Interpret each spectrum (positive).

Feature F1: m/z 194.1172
57.034,2; 58.066,15 (C3H8N+ (loss of C8H8O2)); 59.049,4 (C3H7O+ (loss of C8H9NO)); 70.065,5 (C4H8N+ (loss of C7H8O2)); 87.044,96 (C4H7O2+ (loss of C7H9N))
88.048,9; 89.060,6; 101.060,5 (C5H9O2+ (loss of C6H7N)); 107.049,4 (C7H7O+ (loss of C4H9NO)); 117.055,12
128.951,2; 135.044,54 (C8H7O2+ (loss of C3H9N)); 141.970,3; 149.012,7; 194.117,100 (C11H16NO2+ (precursor))
Interpretation: Ion formula C11H16NO2+; adduct and structure open. (p = 0.92). tR 0.9 min.

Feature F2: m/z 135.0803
55.935,10; 56.965,5; 57.034,9 (C3H5O+ (loss of C6H6)); 59.050,36 (C3H7O+ (loss of C6H4)); 69.034,21 (C4H5O+ (loss of C5H6))
69.070,7 (C5H9+ (loss of C4H2O)); 72.937,4; 73.029,4; 73.065,5; 90.948,9
91.054,33 (C7H7+ (loss of C2H4O)); 93.070,9 (C7H9+ (loss of C2H2O)); 94.944,7; 97.008,6; 103.054,24 (C8H7+ (loss of CH4O))
105.070,48 (C8H9+ (loss of CH2O)); 107.086,37 (C8H11+ (loss of CO)); 126.955,8; 135.080,100 (C9H11O+ (precursor))
Interpretation: Ion formula C9H11O+; adduct and structure open. (p = 1.00). tR 1.2 min.

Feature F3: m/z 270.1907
59.050,10 (C3H7O+); 70.065,9; 84.045,7; 86.097,2; 89.060,100 (C4H9O2+ (loss of C7H19NO4))
103.075,4 (C5H11O2+ (loss of C6H17NO4)); 107.070,9 (C4H11O3+ (loss of C7H17NO3)); 127.087,3; 133.086,44 (C6H13O3+ (loss of C5H15NO3)); 151.096,12 (C6H15O4+ (loss of C5H13NO2))
155.082,2; 177.112,10 (C8H17O4+ (loss of C3H11NO2)); 195.123,55 (C8H19O5+ (loss of C3H9NO)); 253.165,39 (C11H25O6+ (loss of NH3))
Interpretation: C11H28NO6+; most likely C11H24O6 as [M+NH4]+. No structure assigned. Likely class: Organooxygen compounds. (p = 0.99). tR 1.5 min.
Candidates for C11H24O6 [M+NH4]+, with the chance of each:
  CC(CO)OCCOCCOCCOCCO (in silico) (10%)
  CC(O)COCCOCCOCCOCCO (10%)
  2,5,8,11,14-Pentaoxahexadecan-16-ol, COCCOCCOCCOCCOCCO (7%)
  none of these (73%)

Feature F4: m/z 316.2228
86.096,100 (C5H12N+); 87.100,2; 199.180,49 (C11H23N2O+ (loss of C4H7NO3)); 200.184,2; 203.139,6 (C9H19N2O3+ (loss of C6H11NO))
227.175,12 (C12H23N2O2+ (loss of C3H7NO2))
Interpretation: C15H30N3O4+; most likely C15H29N3O4 as [M+H]+. No structure assigned. Likely class: Polypeptides. (p = 1.00). tR 1.5 min.
Candidates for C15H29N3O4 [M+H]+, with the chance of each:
  Ile-Ile-Ala, CCC(C)C(N)C(=O)NC(C(=O)NC(C)C(=O)O)C(C)CC (9%)
  Leu-Leu-Ala, CC(C)CC(N)C(=O)NC(CC(C)C)C(=O)NC(C)C(=O)O (6%)
  Ile-Leu-Ala, CCC(C)C(N)C(=O)NC(CC(C)C)C(=O)NC(C)C(=O)O (6%)
  Leu-Ile-Ala, CCC(C)C(NC(=O)C(N)CC(C)C)C(=O)NC(C)C(=O)O (5%)
  none of these (74%)

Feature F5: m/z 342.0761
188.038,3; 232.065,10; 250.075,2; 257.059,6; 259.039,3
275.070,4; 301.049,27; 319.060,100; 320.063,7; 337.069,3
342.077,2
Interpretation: No confident match or formula. tR 1.6 min.

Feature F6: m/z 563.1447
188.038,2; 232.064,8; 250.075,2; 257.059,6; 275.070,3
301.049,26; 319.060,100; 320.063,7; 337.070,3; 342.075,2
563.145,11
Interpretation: Not annotated. tR 1.7 min.

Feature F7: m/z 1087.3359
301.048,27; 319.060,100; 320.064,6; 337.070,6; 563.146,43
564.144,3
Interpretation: No annotation. tR 1.7 min.

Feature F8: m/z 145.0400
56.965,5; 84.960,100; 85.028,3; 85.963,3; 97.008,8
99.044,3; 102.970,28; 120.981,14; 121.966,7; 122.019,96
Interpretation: Unknown. tR 1.7 min.

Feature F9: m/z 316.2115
62.060,6 (C2H8NO+); 70.065,4 (C4H8N+); 81.070,6 (C6H9+); 84.081,3; 86.096,4 (C5H12N+)
102.091,100 (C5H12NO+); 115.039,4; 123.117,21 (C9H15+ (loss of C7H15NO5)); 128.107,4; 316.211,47 (C16H30NO5+ (precursor))
Interpretation: C16H30NO5+; most likely C16H29NO5 as [M+H]+. No structure assigned. Likely class: Fatty Acyls. (p = 0.97). tR 1.9 min.
Candidates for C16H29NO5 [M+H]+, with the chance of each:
  COC(=O)CCC(=O)OCCN1C(C)(C)CC(O)CC1(C)C (10%)
  CC1(C)CC(OC(=O)CCCC(=O)O)CC(C)(C)N1CCO (in silico) (4%)
  COC(=O)CCC(=O)OC1CC(C)(C)N(CCO)C(C)(C)C1 (in silico) (4%)
  none of these (82%)

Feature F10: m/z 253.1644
59.050,100 (C3H7O+ (loss of C8H18O5)); 70.065,15; 82.999,3; 83.070,3; 87.044,4 (C4H7O2+ (loss of C7H18O4))
89.060,88 (C4H9O2+ (loss of C7H16O4)); 103.075,100 (C5H11O2+ (*CCOCCOC)); 104.866,3; 107.049,4; 110.071,3
133.086,31 (C6H13O3+ (loss of C5H12O3)); 147.102,8 (C7H15O3+ (*CCOCCOCCOC)); 195.111,5
Interpretation: Putatively 2,5,8,11,14-Pentaoxahexadecan-16-ol (C11H24O6, [M+H]+): COCCOCCOCCOCCOCCO. Class: Organic oxygen compounds > Organooxygen compounds. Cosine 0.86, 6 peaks. tR 2.0 min.

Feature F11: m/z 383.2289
70.065,68 (C4H8N+); 127.087,100 (C6H11N2O+); 128.090,3; 155.081,59 (C7H11N2O2+); 229.155,14 (C11H21N2O3+ (loss of C7H10N2O2))
252.134,5 (C12H18N3O3+ (loss of C6H13NO2)); 326.207,2; 383.229,4 (C18H31N4O5+ (precursor))
Interpretation: C18H31N4O5+; most likely C18H30N4O5 as [M+H]+. No structure assigned. Likely class: Polypeptides. (p = 1.00). tR 2.0 min.
Candidates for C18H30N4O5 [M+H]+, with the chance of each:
  CC(C)CC(NC(=O)C1CCCN1C(=O)C1CCCN1C(=O)CN)C(=O)O (in silico) (10%)
  CCC(C)C(NC(=O)C1CCCN1C(=O)C1CCCN1C(=O)CN)C(=O)O (in silico) (6%)
  none of these (84%)

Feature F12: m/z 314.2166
59.050,8 (C3H7O+); 87.044,4 (C4H7O2+); 89.060,100 (C4H9O2+); 90.063,2; 103.075,5 (C5H11O2+)
107.070,3; 133.086,60 (C6H13O3+ (loss of C7H19NO4)); 134.089,2; 147.102,7 (C7H15O3+ (loss of C6H17NO4)); 151.096,2
177.112,11; 191.128,4; 195.123,7 (C8H19O5+ (loss of C5H13NO2)); 297.190,20 (C13H29O7+ (loss of NH3))
Interpretation: C13H32NO7+; most likely C13H28O7 as [M+NH4]+. No structure assigned. Likely class: Organooxygen compounds. (p = 1.00). tR 2.3 min.
Candidates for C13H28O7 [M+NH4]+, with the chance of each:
  hexaethylene glycol monomethyl ether, COCCOCCOCCOCCOCCOCCO (30%)
  OCCCOCCOCCOCCOCCOCCO (25%)
  CC(O)COCCOCCOCCOCCOCCO (7%)
  none of these (38%)

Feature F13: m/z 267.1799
59.050,62 (C3H7O+); 87.044,4 (C4H7O2+ (loss of C8H20O4)); 89.060,100 (C4H9O2+ (loss of C8H18O4)); 101.060,4; 103.075,24 (C5H11O2+ (loss of C7H16O4))
107.070,3; 133.086,21 (C6H13O3+ (loss of C6H14O3)); 147.102,14 (C7H15O3+ (loss of C5H12O3)); 151.097,4; 191.128,2
Interpretation: Ion formula C12H27O6+; adduct and structure open. Likely class: Organooxygen compounds. (p = 1.00). tR 2.3 min.

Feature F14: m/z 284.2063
59.050,56 (C3H7O+); 87.044,4 (C4H7O2+ (loss of C8H23NO4)); 89.060,100 (C4H9O2+ (loss of C8H21NO4)); 90.063,2; 101.060,5 (C5H9O2+ (loss of C7H21NO4))
103.075,36 (C5H11O2+ (loss of C7H19NO4)); 107.070,5 (C4H11O3+ (loss of C8H19NO3)); 117.091,2; 133.086,30 (C6H13O3+ (loss of C6H17NO3)); 147.102,30 (C7H15O3+ (loss of C5H15NO3))
151.096,7 (C6H15O4+ (loss of C6H15NO2)); 161.118,3; 165.112,4; 191.128,7 (C9H19O4+ (loss of C3H11NO2)); 205.143,2
209.138,2; 267.180,31 (C12H27O6+ (loss of NH3)); 268.184,3
Interpretation: C12H30NO6+; most likely C12H26O6 as [M+NH4]+. No structure assigned. Likely class: Organooxygen compounds. (p = 1.00). tR 2.4 min.
Candidates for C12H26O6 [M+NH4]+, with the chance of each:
  CC(CO)OCC(C)OCCOCCOCCO (in silico) (5%)
  CC(O)COC(C)COCCOCCOCCO (in silico) (5%)
  COCCOCCOCCOCCOC(C)CO (3%)
  none of these (87%)

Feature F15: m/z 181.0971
56.965,3; 84.960,2; 93.070,2; 111.968,13; 120.081,92 (C8H10N+ (loss of CH3NO2))
121.065,5 (C8H9O+ (loss of CH4N2O)); 121.084,12; 124.050,5; 129.979,8; 135.092,58 (C8H11N2+ (loss of CH2O2))
137.107,100 (C8H13N2+ (loss of CO2)); 138.111,2; 139.982,2; 142.061,2; 153.091,3
153.102,17 (C8H13N2O+ (loss of CO)); 157.974,2; 157.993,8; 181.097,56 (C9H13N2O2+ (precursor))
Interpretation: Ion formula C9H13N2O2+; adduct and structure open. (p = 1.00). tR 2.4 min.

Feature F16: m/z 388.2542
70.065,3; 87.044,3; 89.060,100 (C4H9O2+ (*CCOCCO)); 107.070,2; 133.086,62 (C6H13O3+ (*CCOCCOCCO))
177.112,18 (C8H17O4+ (*CCOCCOCCOCCO)); 221.138,2; 283.174,2; 327.201,2; 371.228,18 (C16H35O9+ (loss of NH3))
Interpretation: [M+NH4]+ of C16H34O9: Octaethylene glycol, OCCOCCOCCOCCOCCOCCOCCOCCO. Likely class: Organooxygen compounds. (p = 0.90). tR 2.4 min.
Candidates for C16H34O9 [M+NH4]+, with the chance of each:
  Octaethylene glycol, OCCOCCOCCOCCOCCOCCOCCOCCO (90%)
  none of these (10%)

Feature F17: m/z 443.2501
70.065,78 (C4H8N+); 72.081,4 (C4H10N+); 127.087,2; 142.086,3; 187.108,17 (C8H15N2O3+)
215.103,2; 229.155,100 (C11H21N2O3+); 230.158,5
Interpretation: C20H35N4O7+; most likely C20H34N4O7 as [M+H]+. No structure assigned. (p = 1.00). tR 2.6 min.
Candidates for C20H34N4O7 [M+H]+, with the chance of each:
  CC(C)CC(NC(=O)C1CCCN1C(=O)C(NC(=O)C(N)CC(=O)O)C(C)C)C(=O)O (in silico) (7%)
  CCC(C)C(NC(=O)C1CCCN1C(=O)C(NC(=O)C(N)CC(=O)O)C(C)C)C(=O)O (in silico) (4%)
  none of these (89%)

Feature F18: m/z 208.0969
84.960,7; 95.085,3; 120.081,100 (C8H10N+ phenylalanine immonium); 121.084,3; 143.997,3
149.060,3 (C9H9O2+ (*C(Cc1ccccc1)C(=O)O)); 162.091,11 (C10H12NO+ (loss of CH2O2)); 166.086,25 (C9H12NO2+ (loss of C2H2O))
Interpretation: Neutral formula C11H13NO3 ([M+H]+); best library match N-acetylphenylalanine, SMILES CC(=O)NC(Cc1ccccc1)C(=O)O. Belongs to Organic acids and derivatives > Carboxylic acids and derivatives. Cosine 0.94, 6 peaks. tR 2.6 min.

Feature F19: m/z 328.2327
59.050,28 (C3H7O+); 87.044,5 (C4H7O2+); 89.060,100 (C4H9O2+); 101.060,3; 103.075,19 (C5H11O2+)
107.070,3; 133.086,55 (C6H13O3+ (loss of C8H21NO4)); 147.102,20 (C7H15O3+ (loss of C7H19NO4)); 151.096,3; 177.112,6 (C8H17O4+ (loss of C6H17NO3))
191.128,7; 195.122,3; 209.138,4; 253.164,3; 311.206,19 (C14H31O7+ (loss of NH3))
Interpretation: C14H34NO7+; most likely C14H30O7 as [M+NH4]+. No structure assigned. Likely class: Organooxygen compounds. (p = 0.99). tR 2.6 min.
Candidates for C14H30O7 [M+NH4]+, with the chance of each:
  OCCCOCCOCCOCCOCCOCCCO (10%)
  OCCCOCCCOCCOCCOCCOCCO (in silico) (5%)
  CC(O)COC(C)COCCOCCOCCOCCO (in silico) (4%)
  none of these (81%)

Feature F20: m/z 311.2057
59.050,29 (C3H7O+); 70.065,3; 87.044,6 (C4H7O2+); 89.060,100 (C4H9O2+); 101.060,3
103.075,15 (C5H11O2+); 107.070,4; 133.086,40 (C6H13O3+ (loss of C8H18O4)); 147.102,12 (C7H15O3+ (loss of C7H16O4)); 177.112,3
191.127,3; 311.207,2 (C14H31O7+ (precursor))
Interpretation: C14H31O7+; most likely C14H30O7 as [M+H]+. No structure assigned. Likely class: Organooxygen compounds. (p = 0.99). tR 2.6 min.
Candidates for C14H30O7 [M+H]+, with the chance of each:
  CC(O)COC(C)COCCOCCOCCOCCO (in silico) (8%)
  CC(CO)OCC(C)OCCOCCOCCOCCO (in silico) (7%)
  CC(O)COCCOCCOCCOCCOCC(C)O (in silico) (3%)
  none of these (82%)

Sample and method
Species: Homo sapiens
MS platform: Q Exactive
Sample: time: 12:00 h; material: saliva; extract: 80% methanol
Data set: SEED - Saliva Dataset
Repository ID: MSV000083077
